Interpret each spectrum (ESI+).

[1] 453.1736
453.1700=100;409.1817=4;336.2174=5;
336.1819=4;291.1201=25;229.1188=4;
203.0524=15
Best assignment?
No annotation. Retention time: 4.8 min.

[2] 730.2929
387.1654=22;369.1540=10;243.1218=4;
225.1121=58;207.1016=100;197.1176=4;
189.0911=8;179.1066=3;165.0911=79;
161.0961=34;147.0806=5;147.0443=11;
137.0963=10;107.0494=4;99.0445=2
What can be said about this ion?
C33H48NO17+; most likely C33H44O17 as [M+NH4]+. No structure assigned. Retention time: 4.8 min.
Peak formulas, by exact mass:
387.1654 C18H27O9+
369.1540 C18H25O8+
225.1121 C12H17O4+
207.1016 C12H15O3+
189.0911 C12H13O2+
165.0911 C10H13O2+
161.0961 C11H13O+
147.0806 C10H11O+
147.0443 C9H7O2+
137.0963 C9H13O+
107.0494 C7H7O+

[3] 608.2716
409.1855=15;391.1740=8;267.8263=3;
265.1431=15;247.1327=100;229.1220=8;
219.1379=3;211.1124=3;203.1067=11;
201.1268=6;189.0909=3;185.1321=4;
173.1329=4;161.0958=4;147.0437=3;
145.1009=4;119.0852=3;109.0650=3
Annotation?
C30H42NO12+; most likely C30H38O12 as [M+NH4]+. No structure assigned. Retention time: 4.9 min.
Peak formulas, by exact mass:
409.1855 C21H29O8+
391.1740 C21H27O7+
265.1431 C15H21O4+
247.1327 C15H19O3+
229.1220 C15H17O2+
203.1067 C13H15O2+
201.1268 C14H17O+

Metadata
Organism or sample type: Notocactus
MS platform: Orbitrap Fusion
Study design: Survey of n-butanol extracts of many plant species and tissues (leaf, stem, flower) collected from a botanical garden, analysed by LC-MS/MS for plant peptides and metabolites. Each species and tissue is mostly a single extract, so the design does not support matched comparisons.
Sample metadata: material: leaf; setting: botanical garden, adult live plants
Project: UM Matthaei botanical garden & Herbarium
